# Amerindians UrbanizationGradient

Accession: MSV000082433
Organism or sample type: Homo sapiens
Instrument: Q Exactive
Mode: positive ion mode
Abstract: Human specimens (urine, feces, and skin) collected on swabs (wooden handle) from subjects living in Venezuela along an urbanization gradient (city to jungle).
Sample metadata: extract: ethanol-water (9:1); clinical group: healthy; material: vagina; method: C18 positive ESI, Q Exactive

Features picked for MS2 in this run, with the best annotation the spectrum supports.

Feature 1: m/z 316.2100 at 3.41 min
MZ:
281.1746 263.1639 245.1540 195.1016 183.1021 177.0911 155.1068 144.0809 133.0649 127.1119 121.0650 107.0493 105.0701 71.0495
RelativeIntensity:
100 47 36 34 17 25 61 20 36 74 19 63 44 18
C16H30NO5+; most likely C16H26O5 as [M+NH4]+. No structure assigned.
Fragment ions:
  m/z 71.0495 C4H7O+
  m/z 105.0701 C8H9+
  m/z 107.0493 C7H7O+
  m/z 121.0650 C8H9O+
  m/z 127.1119 C8H15O+
  m/z 133.0649 C9H9O+
  m/z 155.1068 C9H15O2+
  m/z 183.1021 C10H15O3+
  m/z 245.1540 C16H21O2+ (loss of H9NO3)
  m/z 263.1639 C16H23O3+ (loss of 2 H2O + NH3)
  m/z 281.1746 C16H25O4+ (loss of H2O + NH3)

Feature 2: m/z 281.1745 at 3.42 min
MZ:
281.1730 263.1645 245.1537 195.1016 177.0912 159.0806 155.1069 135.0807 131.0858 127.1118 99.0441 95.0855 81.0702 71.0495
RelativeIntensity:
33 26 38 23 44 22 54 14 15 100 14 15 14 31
The ion is C16H25O4+.
Fragment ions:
  m/z 71.0495 C4H7O+
  m/z 81.0702 C6H9+
  m/z 95.0855 C7H11+
  m/z 99.0441 C5H7O2+
  m/z 127.1118 C8H15O+
  m/z 131.0858 C10H11+
  m/z 135.0807 C9H11O+
  m/z 155.1069 C9H15O2+
  m/z 177.0912 C11H13O2+
  m/z 195.1016 C11H15O3+ (loss of C5H10O)
  m/z 245.1537 C16H21O2+ (loss of 2 H2O)
  m/z 263.1645 C16H23O3+ (loss of H2O)
  m/z 281.1730 C16H25O4+ precursor

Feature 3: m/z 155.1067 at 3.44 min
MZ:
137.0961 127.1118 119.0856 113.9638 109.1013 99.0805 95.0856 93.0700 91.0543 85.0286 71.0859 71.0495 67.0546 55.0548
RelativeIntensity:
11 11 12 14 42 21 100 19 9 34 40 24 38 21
The ion is C9H15O2+.
Fragment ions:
  m/z 55.0548 C4H7+
  m/z 67.0546 C5H7+ (loss of C4H8O2)
  m/z 71.0495 C4H7O+ (loss of C5H8O)
  m/z 71.0859 C5H11+ (loss of C4H4O2)
  m/z 85.0286 C4H5O2+ (loss of C5H10)
  m/z 91.0543 C7H7+ (loss of C2H8O2)
  m/z 93.0700 C7H9+ (loss of C2H6O2)
  m/z 95.0856 C7H11+ (loss of C2H4O2)
  m/z 99.0805 C6H11O+ (loss of C3H4O)
  m/z 109.1013 C8H13+ (loss of CH2O2)
  m/z 119.0856 C9H11+ (loss of 2 H2O)
  m/z 127.1118 C8H15O+ (loss of CO)
  m/z 137.0961 C9H13O+ (loss of H2O)

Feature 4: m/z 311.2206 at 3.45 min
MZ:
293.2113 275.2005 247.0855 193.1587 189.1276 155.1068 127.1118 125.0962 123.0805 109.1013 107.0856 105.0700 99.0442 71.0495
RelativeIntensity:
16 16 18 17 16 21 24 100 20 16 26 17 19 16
The ion is C18H31O4+.
Fragment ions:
  m/z 71.0495 C4H7O+
  m/z 99.0442 C5H7O2+
  m/z 105.0700 C8H9+
  m/z 107.0856 C8H11+
  m/z 109.1013 C8H13+
  m/z 123.0805 C8H11O+
  m/z 127.1118 C8H15O+
  m/z 155.1068 C9H15O2+
  m/z 193.1587 C13H21O+
  m/z 275.2005 C18H27O2+ (loss of 2 H2O)
  m/z 293.2113 C18H29O3+ (loss of H2O)

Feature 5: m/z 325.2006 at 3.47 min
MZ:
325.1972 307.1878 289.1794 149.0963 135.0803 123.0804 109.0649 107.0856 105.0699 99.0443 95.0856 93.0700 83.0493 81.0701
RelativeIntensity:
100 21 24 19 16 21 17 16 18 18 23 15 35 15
Not annotated.

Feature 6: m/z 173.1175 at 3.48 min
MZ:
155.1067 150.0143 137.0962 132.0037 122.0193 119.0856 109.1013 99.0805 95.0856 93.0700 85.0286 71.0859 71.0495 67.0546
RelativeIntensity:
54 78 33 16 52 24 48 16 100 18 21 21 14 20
C9H17O3+; most likely C9H16O3 as [M+H]+. No structure assigned.
Fragment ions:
  m/z 67.0546 C5H7+
  m/z 71.0495 C4H7O+
  m/z 71.0859 C5H11+
  m/z 85.0286 C4H5O2+ (loss of C5H12O)
  m/z 93.0700 C7H9+ (loss of C2H8O3)
  m/z 95.0856 C7H11+ (loss of C2H6O3)
  m/z 99.0805 C6H11O+ (loss of C3H6O2)
  m/z 109.1013 C8H13+ (loss of CH2O2 + H2O)
  m/z 119.0856 C9H11+ (loss of 3 H2O)
  m/z 137.0962 C9H13O+ (loss of 2 H2O)
  m/z 155.1067 C9H15O2+ (loss of H2O)

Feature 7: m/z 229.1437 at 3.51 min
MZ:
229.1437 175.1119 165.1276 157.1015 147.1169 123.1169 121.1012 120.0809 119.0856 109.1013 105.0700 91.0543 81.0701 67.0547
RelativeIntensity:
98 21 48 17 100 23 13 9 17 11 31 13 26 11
Lipid FA 12:2;O2 (C12H20O4, [M+H]+), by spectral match.
Fragment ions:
  m/z 67.0547 C5H7+
  m/z 81.0701 C6H9+
  m/z 91.0543 C7H7+
  m/z 105.0700 C8H9+
  m/z 109.1013 C8H13+
  m/z 119.0856 C9H11+
  m/z 123.1169 C9H15+
  m/z 147.1169 C11H15+ (loss of CH6O4)
  m/z 157.1015 C12H13+ (loss of H8O4)
  m/z 165.1276 C11H17O+ (loss of CH2O2 + H2O)
  m/z 175.1119 C12H15O+ (loss of 3 H2O)
  m/z 229.1437 C12H21O4+ precursor

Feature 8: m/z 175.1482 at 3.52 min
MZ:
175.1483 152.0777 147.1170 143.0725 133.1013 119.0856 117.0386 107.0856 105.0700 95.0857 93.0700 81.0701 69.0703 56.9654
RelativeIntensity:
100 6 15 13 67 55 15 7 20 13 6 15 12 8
The ion is C13H19+.
Fragment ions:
  m/z 69.0703 C5H9+
  m/z 81.0701 C6H9+ (loss of C7H10)
  m/z 93.0700 C7H9+ (loss of C6H10)
  m/z 95.0857 C7H11+ (loss of C6H8)
  m/z 105.0700 C8H9+ (loss of C5H10)
  m/z 107.0856 C8H11+ (loss of C5H8)
  m/z 119.0856 C9H11+ (loss of C4H8)
  m/z 147.1170 C11H15+ (loss of C2H4)
  m/z 175.1483 C13H19+ precursor

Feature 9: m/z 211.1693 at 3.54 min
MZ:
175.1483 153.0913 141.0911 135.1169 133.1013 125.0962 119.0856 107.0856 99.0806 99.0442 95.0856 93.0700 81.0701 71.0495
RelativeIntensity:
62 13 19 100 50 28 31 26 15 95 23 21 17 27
C13H23O2+; most likely C13H22O2 as [M+H]+. No structure assigned.
Fragment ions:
  m/z 71.0495 C4H7O+
  m/z 81.0701 C6H9+
  m/z 93.0700 C7H9+
  m/z 95.0856 C7H11+
  m/z 99.0442 C5H7O2+
  m/z 99.0806 C6H11O+
  m/z 107.0856 C8H11+
  m/z 135.1169 C10H15+ (loss of C3H8O2)
  m/z 141.0911 C8H13O2+ (loss of C5H10)
  m/z 153.0913 C9H13O2+ (loss of C4H10)
  m/z 175.1483 C13H19+ (loss of 2 H2O)

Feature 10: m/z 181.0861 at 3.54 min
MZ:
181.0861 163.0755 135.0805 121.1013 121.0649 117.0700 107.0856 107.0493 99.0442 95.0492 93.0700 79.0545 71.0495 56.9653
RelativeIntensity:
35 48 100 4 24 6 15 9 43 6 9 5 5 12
The ion is C10H13O3+.
Fragment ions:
  m/z 71.0495 C4H7O+
  m/z 79.0545 C6H7+
  m/z 93.0700 C7H9+ (loss of C3H4O3)
  m/z 95.0492 C6H7O+ (loss of C4H6O2)
  m/z 99.0442 C5H7O2+ (loss of C5H6O)
  m/z 107.0493 C7H7O+ (loss of C3H6O2)
  m/z 107.0856 C8H11+ (loss of C2H2O3)
  m/z 117.0700 C9H9+ (loss of CH2O2 + H2O)
  m/z 121.0649 C8H9O+ (loss of C2H4O2)
  m/z 135.0805 C9H11O+ (loss of CH2O2)
  m/z 163.0755 C10H11O2+ (loss of H2O)
  m/z 181.0861 C10H13O3+ precursor

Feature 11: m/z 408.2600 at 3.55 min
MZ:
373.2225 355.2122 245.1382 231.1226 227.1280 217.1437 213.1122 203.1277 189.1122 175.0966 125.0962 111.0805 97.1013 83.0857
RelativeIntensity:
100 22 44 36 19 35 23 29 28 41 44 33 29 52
C19H38NO8+; most likely C19H34O8 as [M+NH4]+. No structure assigned.
Fragment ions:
  m/z 83.0857 C6H11+
  m/z 97.1013 C7H13+
  m/z 111.0805 C7H11O+
  m/z 175.0966 C8H15O4+
  m/z 189.1122 C9H17O4+
  m/z 203.1277 C10H19O4+
  m/z 213.1122 C11H17O4+
  m/z 217.1437 C11H21O4+
  m/z 231.1226 C11H19O5+
  m/z 245.1382 C12H21O5+
  m/z 355.2122 C19H31O6+ (loss of 2 H2O + NH3)
  m/z 373.2225 C19H33O7+ (loss of H2O + NH3)

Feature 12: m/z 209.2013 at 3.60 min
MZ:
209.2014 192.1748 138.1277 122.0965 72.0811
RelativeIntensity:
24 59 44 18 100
The ion is C13H25N2+.
Fragment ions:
  m/z 72.0811 C4H10N+
  m/z 122.0965 C8H12N+ (loss of C5H13N)
  m/z 138.1277 C9H16N+ (loss of C4H9N)
  m/z 192.1748 C13H22N+ (loss of NH3)
  m/z 209.2014 C13H25N2+ precursor

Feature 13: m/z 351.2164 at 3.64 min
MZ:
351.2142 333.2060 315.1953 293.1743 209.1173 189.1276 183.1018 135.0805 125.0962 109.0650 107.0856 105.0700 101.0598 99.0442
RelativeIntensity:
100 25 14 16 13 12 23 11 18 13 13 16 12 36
No annotation.

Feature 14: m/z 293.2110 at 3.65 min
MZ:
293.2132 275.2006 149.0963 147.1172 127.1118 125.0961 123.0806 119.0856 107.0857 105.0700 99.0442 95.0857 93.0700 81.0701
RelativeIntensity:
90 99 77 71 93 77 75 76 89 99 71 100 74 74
The ion is C18H29O3+. Class: Fatty Acyls.
Fragment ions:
  m/z 81.0701 C6H9+
  m/z 93.0700 C7H9+
  m/z 95.0857 C7H11+
  m/z 99.0442 C5H7O2+
  m/z 105.0700 C8H9+
  m/z 107.0857 C8H11+
  m/z 119.0856 C9H11+
  m/z 123.0806 C8H11O+
  m/z 127.1118 C8H15O+
  m/z 147.1172 C11H15+
  m/z 149.0963 C10H13O+
  m/z 275.2006 C18H27O2+ (loss of H2O)
  m/z 293.2132 C18H29O3+ precursor

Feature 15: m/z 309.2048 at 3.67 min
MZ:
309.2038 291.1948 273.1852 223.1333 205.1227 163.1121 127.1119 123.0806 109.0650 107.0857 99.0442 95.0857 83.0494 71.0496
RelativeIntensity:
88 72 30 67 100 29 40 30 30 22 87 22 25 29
Not annotated.

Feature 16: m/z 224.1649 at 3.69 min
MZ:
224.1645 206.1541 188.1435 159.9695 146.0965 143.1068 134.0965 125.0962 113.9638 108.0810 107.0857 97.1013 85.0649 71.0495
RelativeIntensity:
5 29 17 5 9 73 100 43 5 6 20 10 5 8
The ion is C13H22NO2+.
Fragment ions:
  m/z 71.0495 C4H7O+
  m/z 85.0649 C5H9O+
  m/z 97.1013 C7H13+
  m/z 107.0857 C8H11+
  m/z 108.0810 C7H10N+
  m/z 134.0965 C9H12N+ (loss of C4H10O2)
  m/z 143.1068 C8H15O2+ (loss of C5H7N)
  m/z 146.0965 C10H12N+ (loss of C3H10O2)
  m/z 188.1435 C13H18N+ (loss of 2 H2O)
  m/z 206.1541 C13H20NO+ (loss of H2O)
  m/z 224.1645 C13H22NO2+ precursor

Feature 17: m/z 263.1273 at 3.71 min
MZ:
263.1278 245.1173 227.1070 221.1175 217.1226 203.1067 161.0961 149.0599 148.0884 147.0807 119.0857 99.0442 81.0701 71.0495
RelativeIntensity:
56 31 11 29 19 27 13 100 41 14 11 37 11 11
The ion is C15H19O4+.
Fragment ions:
  m/z 71.0495 C4H7O+
  m/z 81.0701 C6H9+
  m/z 99.0442 C5H7O2+
  m/z 119.0857 C9H11+
  m/z 147.0807 C10H11O+
  m/z 148.0884 C10H12O+•
  m/z 149.0599 C9H9O2+
  m/z 161.0961 C11H13O+
  m/z 203.1067 C13H15O2+ (loss of C2H4O2)
  m/z 217.1226 C14H17O2+ (loss of CH2O2)
  m/z 221.1175 C13H17O3+ (loss of C2H2O)
  m/z 227.1070 C15H15O2+ (loss of 2 H2O)
  m/z 245.1173 C15H17O3+ (loss of H2O)
  m/z 263.1278 C15H19O4+ precursor

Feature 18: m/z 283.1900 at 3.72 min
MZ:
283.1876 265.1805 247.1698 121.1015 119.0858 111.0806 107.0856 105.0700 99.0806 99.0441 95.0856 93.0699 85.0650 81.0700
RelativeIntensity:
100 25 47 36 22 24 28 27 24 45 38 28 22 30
Unassigned.

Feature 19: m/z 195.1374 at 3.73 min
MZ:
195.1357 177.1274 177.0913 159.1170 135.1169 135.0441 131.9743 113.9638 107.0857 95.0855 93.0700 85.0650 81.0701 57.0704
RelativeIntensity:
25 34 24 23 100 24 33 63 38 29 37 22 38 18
C12H19O2+; most likely C12H18O2 as [M+H]+. No structure assigned.
Fragment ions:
  m/z 57.0704 C4H9+
  m/z 81.0701 C6H9+
  m/z 85.0650 C5H9O+
  m/z 93.0700 C7H9+
  m/z 95.0855 C7H11+
  m/z 107.0857 C8H11+ (loss of C4H8O2)
  m/z 135.1169 C10H15+ (loss of C2H4O2)
  m/z 159.1170 C12H15+ (loss of 2 H2O)
  m/z 177.1274 C12H17O+ (loss of H2O)

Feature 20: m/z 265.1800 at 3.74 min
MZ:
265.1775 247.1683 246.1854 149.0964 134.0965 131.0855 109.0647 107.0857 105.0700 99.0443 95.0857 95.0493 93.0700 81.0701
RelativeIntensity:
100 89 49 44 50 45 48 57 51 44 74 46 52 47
The ion is C16H25O3+. May be an in-source fragment of 18.
Fragment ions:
  m/z 81.0701 C6H9+
  m/z 93.0700 C7H9+
  m/z 95.0493 C6H7O+
  m/z 95.0857 C7H11+
  m/z 99.0443 C5H7O2+
  m/z 105.0700 C8H9+
  m/z 107.0857 C8H11+
  m/z 109.0647 C7H9O+
  m/z 131.0855 C10H11+
  m/z 149.0964 C10H13O+
  m/z 247.1683 C16H23O2+ (loss of H2O)
  m/z 265.1775 C16H25O3+ precursor
